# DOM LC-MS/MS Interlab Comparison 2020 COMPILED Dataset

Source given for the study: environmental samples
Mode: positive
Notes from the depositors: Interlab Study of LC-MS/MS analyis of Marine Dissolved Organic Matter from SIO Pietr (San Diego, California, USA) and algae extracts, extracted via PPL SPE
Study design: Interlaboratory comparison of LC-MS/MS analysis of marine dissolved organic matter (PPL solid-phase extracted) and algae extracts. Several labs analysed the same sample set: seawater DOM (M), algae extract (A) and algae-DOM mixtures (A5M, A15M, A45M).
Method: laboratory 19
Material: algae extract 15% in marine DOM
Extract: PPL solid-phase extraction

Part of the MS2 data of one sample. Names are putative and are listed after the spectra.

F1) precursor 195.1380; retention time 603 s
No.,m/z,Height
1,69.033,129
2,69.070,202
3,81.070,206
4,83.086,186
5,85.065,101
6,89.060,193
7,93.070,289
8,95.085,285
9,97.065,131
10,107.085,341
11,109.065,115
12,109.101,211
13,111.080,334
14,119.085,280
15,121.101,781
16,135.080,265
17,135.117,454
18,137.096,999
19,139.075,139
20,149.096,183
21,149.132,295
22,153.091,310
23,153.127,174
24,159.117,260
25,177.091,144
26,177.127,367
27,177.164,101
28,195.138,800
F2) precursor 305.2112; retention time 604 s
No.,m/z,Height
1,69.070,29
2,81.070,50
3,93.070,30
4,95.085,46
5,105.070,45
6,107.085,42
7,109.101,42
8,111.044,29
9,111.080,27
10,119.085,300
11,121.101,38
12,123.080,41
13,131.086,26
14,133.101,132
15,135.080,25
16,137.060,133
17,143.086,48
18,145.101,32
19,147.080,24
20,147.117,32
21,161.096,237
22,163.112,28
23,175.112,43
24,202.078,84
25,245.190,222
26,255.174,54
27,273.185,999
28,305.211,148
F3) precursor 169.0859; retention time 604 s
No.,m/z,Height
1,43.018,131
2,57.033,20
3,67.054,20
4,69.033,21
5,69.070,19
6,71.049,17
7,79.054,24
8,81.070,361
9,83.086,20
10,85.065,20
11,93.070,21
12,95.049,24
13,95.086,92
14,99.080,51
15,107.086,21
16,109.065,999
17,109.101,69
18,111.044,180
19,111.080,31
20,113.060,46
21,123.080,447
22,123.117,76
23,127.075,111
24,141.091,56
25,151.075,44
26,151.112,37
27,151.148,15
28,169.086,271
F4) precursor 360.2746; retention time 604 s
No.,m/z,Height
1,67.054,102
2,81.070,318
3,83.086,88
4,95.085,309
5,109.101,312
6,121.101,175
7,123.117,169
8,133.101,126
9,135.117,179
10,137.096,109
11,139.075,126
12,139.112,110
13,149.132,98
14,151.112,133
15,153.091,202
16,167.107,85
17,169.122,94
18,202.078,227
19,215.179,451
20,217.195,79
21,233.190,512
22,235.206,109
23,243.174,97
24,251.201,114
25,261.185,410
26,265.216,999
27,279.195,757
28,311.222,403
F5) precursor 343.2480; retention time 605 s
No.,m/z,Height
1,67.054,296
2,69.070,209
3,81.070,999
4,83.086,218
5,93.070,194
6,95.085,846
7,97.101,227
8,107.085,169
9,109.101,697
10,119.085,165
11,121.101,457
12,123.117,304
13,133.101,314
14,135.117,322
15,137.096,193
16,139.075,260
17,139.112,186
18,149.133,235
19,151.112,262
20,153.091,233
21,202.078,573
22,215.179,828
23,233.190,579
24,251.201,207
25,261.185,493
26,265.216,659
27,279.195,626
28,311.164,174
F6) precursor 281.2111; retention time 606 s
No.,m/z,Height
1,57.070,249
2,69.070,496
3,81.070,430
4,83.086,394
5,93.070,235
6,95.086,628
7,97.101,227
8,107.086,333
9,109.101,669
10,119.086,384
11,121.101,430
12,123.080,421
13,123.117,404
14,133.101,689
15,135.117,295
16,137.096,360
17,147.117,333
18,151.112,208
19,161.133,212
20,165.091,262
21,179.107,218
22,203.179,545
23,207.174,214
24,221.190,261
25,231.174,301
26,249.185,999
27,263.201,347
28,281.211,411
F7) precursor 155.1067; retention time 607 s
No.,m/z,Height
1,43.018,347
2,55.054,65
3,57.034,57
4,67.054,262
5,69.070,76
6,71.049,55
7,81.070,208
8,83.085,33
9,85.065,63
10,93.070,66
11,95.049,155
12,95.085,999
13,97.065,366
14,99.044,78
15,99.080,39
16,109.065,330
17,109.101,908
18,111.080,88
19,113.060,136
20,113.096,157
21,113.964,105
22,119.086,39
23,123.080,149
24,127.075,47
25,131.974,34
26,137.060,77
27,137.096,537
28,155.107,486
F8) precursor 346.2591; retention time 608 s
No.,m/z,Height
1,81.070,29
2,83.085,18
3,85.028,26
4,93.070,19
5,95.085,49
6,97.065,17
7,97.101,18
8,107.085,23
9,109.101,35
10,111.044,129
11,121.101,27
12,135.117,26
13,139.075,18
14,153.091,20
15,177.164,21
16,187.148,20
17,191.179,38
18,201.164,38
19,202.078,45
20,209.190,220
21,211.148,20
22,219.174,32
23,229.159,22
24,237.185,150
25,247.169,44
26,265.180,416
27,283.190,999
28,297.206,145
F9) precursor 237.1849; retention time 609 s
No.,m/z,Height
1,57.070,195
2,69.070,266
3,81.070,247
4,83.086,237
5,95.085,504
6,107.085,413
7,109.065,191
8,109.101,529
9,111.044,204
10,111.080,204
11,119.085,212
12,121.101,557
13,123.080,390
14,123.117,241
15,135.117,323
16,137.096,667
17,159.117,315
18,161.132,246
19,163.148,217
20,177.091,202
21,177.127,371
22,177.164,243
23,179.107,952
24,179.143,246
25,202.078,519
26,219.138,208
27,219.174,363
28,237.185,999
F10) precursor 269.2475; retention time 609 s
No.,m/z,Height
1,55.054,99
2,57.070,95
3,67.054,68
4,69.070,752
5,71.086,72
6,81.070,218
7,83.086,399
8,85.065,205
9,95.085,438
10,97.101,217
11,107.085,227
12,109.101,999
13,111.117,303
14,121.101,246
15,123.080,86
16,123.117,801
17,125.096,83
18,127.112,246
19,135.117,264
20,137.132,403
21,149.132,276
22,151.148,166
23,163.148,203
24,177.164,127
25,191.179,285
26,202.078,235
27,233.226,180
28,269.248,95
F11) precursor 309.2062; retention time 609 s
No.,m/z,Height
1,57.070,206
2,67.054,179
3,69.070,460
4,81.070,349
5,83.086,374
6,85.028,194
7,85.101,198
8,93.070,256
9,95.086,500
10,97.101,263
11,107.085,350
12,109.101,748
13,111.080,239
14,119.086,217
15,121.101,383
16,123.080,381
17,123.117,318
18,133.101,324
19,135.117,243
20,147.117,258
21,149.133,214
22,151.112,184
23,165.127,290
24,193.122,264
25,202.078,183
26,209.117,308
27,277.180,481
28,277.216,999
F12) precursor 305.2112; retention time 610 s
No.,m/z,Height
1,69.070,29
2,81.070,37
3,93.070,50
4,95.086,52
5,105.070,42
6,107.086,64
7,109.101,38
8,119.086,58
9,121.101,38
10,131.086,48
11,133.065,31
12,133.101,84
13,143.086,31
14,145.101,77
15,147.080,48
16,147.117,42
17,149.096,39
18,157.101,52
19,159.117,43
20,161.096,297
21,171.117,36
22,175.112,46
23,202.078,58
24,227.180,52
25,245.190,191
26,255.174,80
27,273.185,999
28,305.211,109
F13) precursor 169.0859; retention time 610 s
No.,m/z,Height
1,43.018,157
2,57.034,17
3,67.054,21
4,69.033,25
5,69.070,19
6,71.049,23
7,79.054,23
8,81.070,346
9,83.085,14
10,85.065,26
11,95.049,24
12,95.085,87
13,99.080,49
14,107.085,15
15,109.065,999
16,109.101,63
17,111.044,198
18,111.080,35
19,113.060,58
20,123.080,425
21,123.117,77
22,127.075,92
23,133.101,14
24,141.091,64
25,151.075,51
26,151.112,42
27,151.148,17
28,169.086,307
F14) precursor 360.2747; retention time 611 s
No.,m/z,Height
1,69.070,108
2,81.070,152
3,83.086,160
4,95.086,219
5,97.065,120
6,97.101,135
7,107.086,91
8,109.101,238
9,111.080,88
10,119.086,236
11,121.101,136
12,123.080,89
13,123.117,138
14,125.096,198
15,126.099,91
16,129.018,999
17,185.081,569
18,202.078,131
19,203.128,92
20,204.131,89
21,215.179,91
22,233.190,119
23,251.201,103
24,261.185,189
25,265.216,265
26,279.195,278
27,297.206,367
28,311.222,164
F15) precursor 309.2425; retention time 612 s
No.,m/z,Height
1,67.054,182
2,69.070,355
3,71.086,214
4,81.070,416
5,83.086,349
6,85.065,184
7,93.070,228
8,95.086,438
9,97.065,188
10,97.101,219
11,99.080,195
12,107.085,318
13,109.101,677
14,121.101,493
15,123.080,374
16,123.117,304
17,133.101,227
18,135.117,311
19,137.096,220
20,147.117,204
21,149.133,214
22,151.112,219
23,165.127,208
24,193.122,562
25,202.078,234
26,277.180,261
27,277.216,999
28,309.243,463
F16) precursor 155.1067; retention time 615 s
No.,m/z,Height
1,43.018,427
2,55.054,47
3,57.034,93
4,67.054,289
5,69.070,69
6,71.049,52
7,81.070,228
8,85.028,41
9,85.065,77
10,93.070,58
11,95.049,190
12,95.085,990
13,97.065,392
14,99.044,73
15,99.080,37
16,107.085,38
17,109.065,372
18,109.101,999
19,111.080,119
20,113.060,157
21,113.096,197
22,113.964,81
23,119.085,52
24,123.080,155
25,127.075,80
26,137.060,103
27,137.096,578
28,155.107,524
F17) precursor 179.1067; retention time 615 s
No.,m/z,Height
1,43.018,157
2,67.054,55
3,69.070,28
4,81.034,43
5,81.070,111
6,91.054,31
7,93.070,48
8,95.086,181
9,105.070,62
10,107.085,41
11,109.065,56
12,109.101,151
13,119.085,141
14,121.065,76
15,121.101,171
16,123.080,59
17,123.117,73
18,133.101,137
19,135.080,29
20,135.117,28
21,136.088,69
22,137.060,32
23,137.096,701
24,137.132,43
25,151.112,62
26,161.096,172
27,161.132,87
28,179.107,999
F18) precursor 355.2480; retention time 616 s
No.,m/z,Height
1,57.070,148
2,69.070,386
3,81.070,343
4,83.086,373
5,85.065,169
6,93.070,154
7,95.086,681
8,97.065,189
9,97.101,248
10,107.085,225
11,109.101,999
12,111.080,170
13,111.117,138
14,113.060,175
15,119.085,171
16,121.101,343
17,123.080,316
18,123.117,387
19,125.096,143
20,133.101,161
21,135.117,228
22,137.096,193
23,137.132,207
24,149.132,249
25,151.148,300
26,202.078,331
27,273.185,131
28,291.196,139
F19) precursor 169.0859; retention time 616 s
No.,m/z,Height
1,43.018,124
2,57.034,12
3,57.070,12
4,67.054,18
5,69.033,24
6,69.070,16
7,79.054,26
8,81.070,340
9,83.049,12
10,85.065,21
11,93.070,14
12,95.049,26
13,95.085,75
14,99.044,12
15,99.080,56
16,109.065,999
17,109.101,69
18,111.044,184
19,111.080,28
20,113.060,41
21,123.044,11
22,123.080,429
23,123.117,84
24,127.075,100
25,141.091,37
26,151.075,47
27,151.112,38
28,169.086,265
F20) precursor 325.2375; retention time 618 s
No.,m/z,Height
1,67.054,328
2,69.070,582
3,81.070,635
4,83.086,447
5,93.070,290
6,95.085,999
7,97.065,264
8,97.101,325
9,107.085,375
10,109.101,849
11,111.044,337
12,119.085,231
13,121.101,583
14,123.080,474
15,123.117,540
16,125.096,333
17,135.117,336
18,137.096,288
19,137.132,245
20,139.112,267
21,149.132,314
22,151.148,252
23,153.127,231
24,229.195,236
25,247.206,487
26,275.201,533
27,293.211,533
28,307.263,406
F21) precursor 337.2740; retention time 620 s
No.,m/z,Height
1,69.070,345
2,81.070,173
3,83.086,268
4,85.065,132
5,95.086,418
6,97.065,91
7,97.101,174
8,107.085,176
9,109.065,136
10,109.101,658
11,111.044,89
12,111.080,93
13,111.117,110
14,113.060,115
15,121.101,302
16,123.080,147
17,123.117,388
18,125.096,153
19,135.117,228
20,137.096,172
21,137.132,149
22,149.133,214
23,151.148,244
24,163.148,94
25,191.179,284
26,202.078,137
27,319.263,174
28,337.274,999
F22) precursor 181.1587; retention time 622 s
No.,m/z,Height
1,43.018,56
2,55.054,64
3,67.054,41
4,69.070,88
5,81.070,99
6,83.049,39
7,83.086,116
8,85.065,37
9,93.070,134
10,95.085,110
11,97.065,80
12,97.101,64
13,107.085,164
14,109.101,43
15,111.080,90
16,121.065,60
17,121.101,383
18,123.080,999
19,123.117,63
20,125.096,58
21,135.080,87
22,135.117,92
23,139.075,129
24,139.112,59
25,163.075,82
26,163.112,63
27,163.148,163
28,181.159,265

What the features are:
F1 (195.1380): Composition C12H19O2+; not identified further. Estimated probability 1.00.
Peaks: 69.033 C4H5O+ | 69.070 C5H9+ | 81.070 C6H9+ | 83.086 C6H11+ | 85.065 C5H9O+ | 93.070 C7H9+ | 95.085 C7H11+ | 97.065 C6H9O+ (C6H10O lost) | 107.085 C8H11+ (C4H8O2 lost) | 109.065 C7H9O+ (C5H10O lost) | 109.101 C8H13+ (C4H6O2 lost) | 111.080 C7H11O+ (C5H8O lost) | 119.085 C9H11+ (C3H8O2 lost) | 135.080 C9H11O+ (C3H8O lost) | 135.117 C10H15+ (C2H4O2 lost) | 137.096 C9H13O+ (C3H6O lost) | 139.075 C8H11O2+ (C4H8 lost) | 149.096 C10H13O+ (C2H6O lost) | 149.132 C11H17+ (CH2O2 lost) | 153.091 C9H13O2+ (C3H6 lost) | 153.127 C10H17O+ (C2H2O lost) | 159.117 C12H15+ (2 H2O lost) | 177.127 C12H17O+ (H2O lost) | 195.138 precursor
F2 (305.2112): Composition C19H29O3+; not identified further.
Chance of each structure for C19H28O3 [M+H]+: CCC=CC=C1C(=O)C=CC1CCCCCCCC(=O)OC (21%) | not listed (79%)
Peaks: 81.070 C6H9+ | 95.085 C7H11+ | 105.070 C8H9+ | 107.085 C8H11+ | 109.101 C8H13+ | 119.085 C9H11+ | 133.101 C10H13+ | 137.060 C8H9O2+ | 143.086 C11H11+ | 161.096 C11H13O+ | 175.112 C12H15O+ | 245.190 C17H25O+ (C2H4O2 lost) | 255.174 C18H23O+ (CH6O2 lost) | 273.185 C18H25O2+ (CH4O lost) | 305.211 precursor
F3 (169.0859): Composition C9H13O3+; not identified further.
Peaks: 43.018 C2H3O+ | 81.070 C6H9+ (C3H4O3 lost) | 95.086 C7H11+ (C2H2O3 lost) | 99.080 C6H11O+ (C3H2O2 lost) | 109.065 C7H9O+ (C2H4O2 lost) | 111.044 C6H7O2+ (C3H6O lost) | 113.060 C6H9O2+ (C3H4O lost) | 127.075 C7H11O2+ (C2H2O lost) | 141.091 C8H13O2+ (CO lost) | 151.075 C9H11O2+ (H2O lost) | 169.086 precursor
F4 (360.2746): Ion C19H38NO5+, likely [M+NH4]+ of C19H34O5; structure open.
Peaks: 67.054 C5H7+ | 81.070 C6H9+ | 83.086 C6H11+ | 95.085 C7H11+ | 109.101 C8H13+ | 123.117 C9H15+ | 133.101 C10H13+ | 135.117 C10H15+ | 137.096 C9H13O+ | 139.075 C8H11O2+ | 139.112 C9H15O+ | 149.132 C11H17+ | 151.112 C10H15O+ | 153.091 C9H13O2+ | 167.107 C10H15O2+ | 169.122 C10H17O2+ | 215.179 C16H23+ | 217.195 C16H25+ | 233.190 C16H25O+ | 235.206 C16H27O+ | 243.174 C17H23O+ | 251.201 C16H27O2+ | 261.185 C17H25O2+ (C2H13NO3 lost) | 265.216 C17H29O2+ (C2H9NO3 lost) | 279.195 C17H27O3+ (C2H11NO2 lost) | 311.222 C18H31O4+ (CH7NO lost)
F5 (343.2480): Ion C19H35O5+, likely [M+H]+ of C19H34O5; structure open. Likely class: Fatty Acyls. Estimated probability 0.95.
Peaks: 67.054 C5H7+ | 69.070 C5H9+ | 81.070 C6H9+ | 83.086 C6H11+ | 93.070 C7H9+ | 95.085 C7H11+ | 97.101 C7H13+ | 107.085 C8H11+ | 109.101 C8H13+ | 119.085 C9H11+ | 123.117 C9H15+ | 133.101 C10H13+ | 135.117 C10H15+ | 137.096 C9H13O+ | 139.075 C8H11O2+ | 139.112 C9H15O+ | 149.133 C11H17+ | 151.112 C10H15O+ | 153.091 C9H13O2+ | 215.179 C16H23+ | 233.190 C16H25O+ | 251.201 C16H27O2+ (C3H8O3 lost) | 261.185 C17H25O2+ (C2H10O3 lost) | 265.216 C17H29O2+ (C2H6O3 lost) | 279.195 C17H27O3+ (C2H8O2 lost)
F6 (281.2111): Level 3: related to the [M+H]+ ion of Walleminone, C=C1CC(O)C(O)C(C)C(=O)CC2C1CC2(C)C, with +C2H4 (+28.0313 Da). That gives C17H28O3 ([M+H]+). The formula is firmer than the structure.
Peaks: 57.070 C4H9+ | 69.070 C5H9+ | 81.070 C6H9+ | 83.086 C6H11+ | 93.070 C7H9+ | 95.086 C7H11+ | 97.101 C7H13+ | 107.086 C8H11+ | 109.101 C8H13+ | 119.086 C9H11+ | 123.117 C9H15+ | 133.101 C10H13+ | 135.117 C10H15+ | 137.096 C9H13O+ | 147.117 C11H15+ | 151.112 C10H15O+ | 161.133 C12H17+ | 165.091 C10H13O2+ | 179.107 C11H15O2+ | 203.179 C15H23+ (C2H6O3 lost) | 207.174 C14H23O+ (C3H6O2 lost) | 263.201 C17H27O2+ (H2O lost) | 281.211 precursor
F7 (155.1067): Composition C9H15O2+; not identified further.
Peaks: 43.018 C2H3O+ | 55.054 C4H7+ | 57.034 C3H5O+ (C6H10O lost) | 67.054 C5H7+ (C4H8O2 lost) | 69.070 C5H9+ (C4H6O2 lost) | 71.049 C4H7O+ (C5H8O lost) | 81.070 C6H9+ (C3H6O2 lost) | 85.065 C5H9O+ (C4H6O lost) | 93.070 C7H9+ (C2H6O2 lost) | 95.049 C6H7O+ (C3H8O lost) | 95.085 C7H11+ (C2H4O2 lost) | 97.065 C6H9O+ (C3H6O lost) | 99.044 C5H7O2+ (C4H8 lost) | 109.065 C7H9O+ (C2H6O lost) | 109.101 C8H13+ (CH2O2 lost) | 111.080 C7H11O+ (C2H4O lost) | 113.060 C6H9O2+ (C3H6 lost) | 113.096 C7H13O+ (C2H2O lost) | 127.075 C7H11O2+ (C2H4 lost) | 137.096 C9H13O+ (H2O lost) | 155.107 precursor
F8 (346.2591): Ion C18H36NO5+, likely [M+NH4]+ of C18H32O5; structure open.
Peaks: 95.085 C7H11+ | 111.044 C6H7O2+ | 209.190 C14H25O+ | 237.185 C15H25O2+ | 247.169 C16H23O2+ (C2H13NO3 lost) | 265.180 C16H25O3+ (C2H11NO2 lost) | 283.190 C16H27O4+ (C2H9NO lost) | 297.206 C17H29O4+ (CH7NO lost)
F9 (237.1849): Composition C15H25O2+; not identified further. Likely class: Prenol lipids. Possibly an in-source product of F8.
Peaks: 57.070 C4H9+ | 69.070 C5H9+ | 81.070 C6H9+ | 83.086 C6H11+ | 95.085 C7H11+ | 107.085 C8H11+ | 109.065 C7H9O+ | 109.101 C8H13+ | 111.044 C6H7O2+ | 111.080 C7H11O+ | 119.085 C9H11+ | 123.117 C9H15+ | 135.117 C10H15+ | 137.096 C9H13O+ | 159.117 C12H15+ (C3H10O2 lost) | 161.132 C12H17+ (C3H8O2 lost) | 163.148 C12H19+ (C3H6O2 lost) | 177.127 C12H17O+ (C3H8O lost) | 177.164 C13H21+ (C2H4O2 lost) | 179.107 C11H15O2+ (C4H10 lost) | 179.143 C12H19O+ (C3H6O lost) | 219.174 C15H23O+ (H2O lost) | 237.185 precursor
F10 (269.2475): Ion C17H33O2+, likely [M+H]+ of C17H32O2; structure open. Estimated probability 0.86.
Chance of each structure for C17H32O2 [M+H]+: CC(O)CC1C(C)(O)CCC2C(C)(C)CCCC21C (16%) | not listed (84%)
Peaks: 55.054 C4H7+ | 57.070 C4H9+ | 67.054 C5H7+ | 69.070 C5H9+ | 71.086 C5H11+ | 81.070 C6H9+ | 83.086 C6H11+ | 85.065 C5H9O+ | 95.085 C7H11+ | 97.101 C7H13+ | 107.085 C8H11+ | 109.101 C8H13+ | 111.117 C8H15+ | 123.117 C9H15+ | 125.096 C8H13O+ | 127.112 C8H15O+ | 135.117 C10H15+ | 137.132 C10H17+ | 151.148 C11H19+ | 191.179 C14H23+ (C3H10O2 lost) | 233.226 C17H29+ (2 H2O lost) | 269.248 precursor
F11 (309.2062): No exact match. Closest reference: FA 18:3;O ([M+H]+ 295.2268), shifted by +13.9793 (+O -H2). Ion C18H29O4+, neutral C18H28O4. The link is tentative.
Peaks: 57.070 C4H9+ | 67.054 C5H7+ | 69.070 C5H9+ | 81.070 C6H9+ | 83.086 C6H11+ | 85.028 C4H5O2+ | 85.101 C6H13+ | 93.070 C7H9+ | 95.086 C7H11+ | 97.101 C7H13+ | 107.085 C8H11+ | 109.101 C8H13+ | 111.080 C7H11O+ | 119.086 C9H11+ | 123.117 C9H15+ | 133.101 C10H13+ | 135.117 C10H15+ | 147.117 C11H15+ | 149.133 C11H17+ | 151.112 C10H15O+ | 165.127 C11H17O+ | 193.122 C12H17O2+
F12 (305.2112): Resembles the [M+H-2H2O]+ spectrum of Butaprost (CCCC1(C(O)CC=CC2C(O)CC(=O)C2CCCCCCC(=O)OC)CCC1, m/z 373.2737); the precursor differs by -C5H8. Ion formula C19H29O3+. The scaffold is a hypothesis.
Peaks: 69.070 C5H9+ | 81.070 C6H9+ | 93.070 C7H9+ | 95.086 C7H11+ | 105.070 C8H9+ | 107.086 C8H11+ | 109.101 C8H13+ | 119.086 C9H11+ | 131.086 C10H11+ | 133.065 C9H9O+ | 133.101 C10H13+ | 143.086 C11H11+ | 145.101 C11H13+ | 147.117 C11H15+ | 157.101 C12H13+ | 159.117 C12H15+ | 161.096 C11H13O+ | 171.117 C13H15+ | 175.112 C12H15O+ | 227.180 C17H23+ (C2H6O3 lost) | 245.190 C17H25O+ (C2H4O2 lost) | 255.174 C18H23O+ (CH6O2 lost) | 273.185 C18H25O2+ (CH4O lost) | 305.211 precursor
F13 (169.0859): Ion C9H13O3+, likely [M+H]+ of C9H12O3; structure open.
Chance of each structure for C9H12O3 [M+H]+: 3-methyl-2-(3-oxobutyl)-2H-furan-5-one, CC(=O)CCC1OC(=O)C=C1C (27%) | 3,5-dimethyl-5-(2-oxopropyl)furan-2-one, CC(=O)CC1(C)C=C(C)C(=O)O1 (14%) | CC(=O)CCC1=C(C)COC1=O (in silico) (5%) | not listed (54%)
Peaks: 43.018 C2H3O+ | 81.070 C6H9+ (C3H4O3 lost) | 95.085 C7H11+ (C2H2O3 lost) | 99.080 C6H11O+ (C3H2O2 lost) | 109.065 C7H9O+ (C2H4O2 lost) | 111.044 C6H7O2+ (C3H6O lost) | 113.060 C6H9O2+ (C3H4O lost) | 127.075 C7H11O2+ (C2H2O lost) | 141.091 C8H13O2+ (CO lost) | 151.075 C9H11O2+ (H2O lost) | 169.086 precursor
F14 (360.2747): Ion C19H38NO5+, likely [M+NH4]+ of C19H34O5; structure open.
Peaks: 69.070 C5H9+ | 81.070 C6H9+ | 83.086 C6H11+ | 95.086 C7H11+ | 97.065 C6H9O+ | 97.101 C7H13+ | 107.086 C8H11+ | 109.101 C8H13+ | 111.080 C7H11O+ | 119.086 C9H11+ | 123.117 C9H15+ | 125.096 C8H13O+ | 129.018 C5H5O4+ | 185.081 C9H13O4+ | 203.128 C10H19O4+ | 215.179 C16H23+ | 233.190 C16H25O+ | 251.201 C16H27O2+ | 261.185 C17H25O2+ (C2H13NO3 lost) | 265.216 C17H29O2+ (C2H9NO3 lost) | 279.195 C17H27O3+ (C2H11NO2 lost) | 297.206 C17H29O4+ (C2H9NO lost) | 311.222 C18H31O4+ (CH7NO lost)
F15 (309.2425): Composition C19H33O3+; not identified further.
Peaks: 67.054 C5H7+ | 69.070 C5H9+ | 71.086 C5H11+ | 81.070 C6H9+ | 83.086 C6H11+ | 85.065 C5H9O+ | 93.070 C7H9+ | 95.086 C7H11+ | 97.065 C6H9O+ | 97.101 C7H13+ | 99.080 C6H11O+ | 107.085 C8H11+ | 109.101 C8H13+ | 123.117 C9H15+ | 133.101 C10H13+ | 135.117 C10H15+ | 137.096 C9H13O+ | 147.117 C11H15+ | 149.133 C11H17+ | 151.112 C10H15O+ | 165.127 C11H17O+ | 193.122 C12H17O2+ | 277.216 C18H29O2+ (CH4O lost) | 309.243 precursor
F16 (155.1067): Composition C9H15O2+; not identified further. Estimated probability 1.00.
Peaks: 43.018 C2H3O+ | 55.054 C4H7+ | 57.034 C3H5O+ (C6H10O lost) | 67.054 C5H7+ (C4H8O2 lost) | 69.070 C5H9+ (C4H6O2 lost) | 71.049 C4H7O+ (C5H8O lost) | 81.070 C6H9+ (C3H6O2 lost) | 85.028 C4H5O2+ (C5H10 lost) | 85.065 C5H9O+ (C4H6O lost) | 93.070 C7H9+ (C2H6O2 lost) | 95.049 C6H7O+ (C3H8O lost) | 95.085 C7H11+ (C2H4O2 lost) | 97.065 C6H9O+ (C3H6O lost) | 99.044 C5H7O2+ (C4H8 lost) | 109.065 C7H9O+ (C2H6O lost) | 109.101 C8H13+ (CH2O2 lost) | 111.080 C7H11O+ (C2H4O lost) | 113.060 C6H9O2+ (C3H6 lost) | 113.096 C7H13O+ (C2H2O lost) | 119.085 C9H11+ (2 H2O lost) | 127.075 C7H11O2+ (C2H4 lost) | 137.096 C9H13O+ (H2O lost) | 155.107 precursor
F17 (179.1067): Composition C11H15O2+; not identified further. Likely class: Organooxygen compounds.
Peaks: 43.018 C2H3O+ | 67.054 C5H7+ | 69.070 C5H9+ | 81.034 C5H5O+ (C6H10O lost) | 81.070 C6H9+ (C5H6O2 lost) | 91.054 C7H7+ (C4H8O2 lost) | 93.070 C7H9+ (C4H6O2 lost) | 95.086 C7H11+ (C4H4O2 lost) | 105.070 C8H9+ (C3H6O2 lost) | 107.085 C8H11+ (C3H4O2 lost) | 109.065 C7H9O+ (C4H6O lost) | 109.101 C8H13+ (C3H2O2 lost) | 119.085 C9H11+ (C2H4O2 lost) | 121.065 C8H9O+ (C3H6O lost) | 123.117 C9H15+ (C2O2 lost) | 133.101 C10H13+ (CH2O2 lost) | 135.080 C9H11O+ (C2H4O lost) | 137.060 C8H9O2+ (C3H6 lost) | 137.096 C9H13O+ (C2H2O lost) | 151.112 C10H15O+ (CO lost) | 161.096 C11H13O+ (H2O lost) | 179.107 precursor
F18 (355.2480): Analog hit: MG 16:1 | [M+H-H2O]+ | delta +43.9898 | +CO2. Ion formula C20H35O5+. The link is tentative.
Peaks: 57.070 C4H9+ | 69.070 C5H9+ | 81.070 C6H9+ | 83.086 C6H11+ | 85.065 C5H9O+ | 93.070 C7H9+ | 95.086 C7H11+ | 97.065 C6H9O+ | 97.101 C7H13+ | 107.085 C8H11+ | 109.101 C8H13+ | 111.080 C7H11O+ | 111.117 C8H15+ | 113.060 C6H9O2+ | 119.085 C9H11+ | 123.117 C9H15+ | 125.096 C8H13O+ | 135.117 C10H15+ | 137.132 C10H17+ | 149.132 C11H17+ | 151.148 C11H19+
F19 (169.0859): Ion C9H13O3+, likely [M+H]+ of C9H12O3; structure open.
Chance of each structure for C9H12O3 [M+H]+: 3-methyl-2-(3-oxobutyl)-2H-furan-5-one, CC(=O)CCC1OC(=O)C=C1C (27%) | 3,5-dimethyl-5-(2-oxopropyl)furan-2-one, CC(=O)CC1(C)C=C(C)C(=O)O1 (14%) | CC(=O)CCC1=C(C)COC1=O (in silico) (5%) | not listed (54%)
Peaks: 43.018 C2H3O+ | 81.070 C6H9+ (C3H4O3 lost) | 95.085 C7H11+ (C2H2O3 lost) | 99.080 C6H11O+ (C3H2O2 lost) | 109.065 C7H9O+ (C2H4O2 lost) | 111.044 C6H7O2+ (C3H6O lost) | 113.060 C6H9O2+ (C3H4O lost) | 127.075 C7H11O2+ (C2H2O lost) | 151.075 C9H11O2+ (H2O lost) | 169.086 precursor
F20 (325.2375): Composition C19H33O4+; not identified further. Estimated probability 1.00.
Peaks: 67.054 C5H7+ | 69.070 C5H9+ | 81.070 C6H9+ | 83.086 C6H11+ | 93.070 C7H9+ | 95.085 C7H11+ | 97.065 C6H9O+ | 97.101 C7H13+ | 107.085 C8H11+ | 109.101 C8H13+ | 111.044 C6H7O2+ | 119.085 C9H11+ | 123.117 C9H15+ | 125.096 C8H13O+ | 135.117 C10H15+ | 137.096 C9H13O+ | 137.132 C10H17+ | 139.112 C9H15O+ | 149.132 C11H17+ | 151.148 C11H19+ | 153.127 C10H17O+ | 229.195 C17H25+ (C2H8O4 lost) | 247.206 C17H27O+ (C2H6O3 lost) | 275.201 C18H27O2+ (CH6O2 lost) | 293.211 C18H29O3+ (CH4O lost)
F21 (337.2740): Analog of FA 18:2; mass difference +56.0262, +C3H4O. Ion C21H37O3+, neutral C21H36O3. The link is tentative.
Peaks: 69.070 C5H9+ | 81.070 C6H9+ | 83.086 C6H11+ | 95.086 C7H11+ | 97.065 C6H9O+ | 97.101 C7H13+ | 107.085 C8H11+ | 109.101 C8H13+ | 111.080 C7H11O+ | 111.117 C8H15+ | 123.117 C9H15+ | 125.096 C8H13O+ | 135.117 C10H15+ | 137.096 C9H13O+ | 137.132 C10H17+ | 149.133 C11H17+ | 151.148 C11H19+ | 163.148 C12H19+ | 319.263 C21H35O2+ (H2O lost) | 337.274 precursor
F22 (181.1587): Composition C12H21O+; not identified further.
Peaks: 43.018 C2H3O+ | 55.054 C4H7+ | 67.054 C5H7+ | 69.070 C5H9+ | 81.070 C6H9+ | 83.086 C6H11+ (C6H10O lost) | 93.070 C7H9+ (C5H12O lost) | 95.085 C7H11+ (C5H10O lost) | 97.065 C6H9O+ (C6H12 lost) | 97.101 C7H13+ (C5H8O lost) | 107.085 C8H11+ (C4H10O lost) | 109.101 C8H13+ (C4H8O lost) | 111.080 C7H11O+ (C5H10 lost) | 123.117 C9H15+ (C3H6O lost) | 125.096 C8H13O+ (C4H8 lost) | 135.117 C10H15+ (C2H6O lost) | 139.112 C9H15O+ (C3H6 lost) | 163.148 C12H19+ (H2O lost) | 181.159 precursor
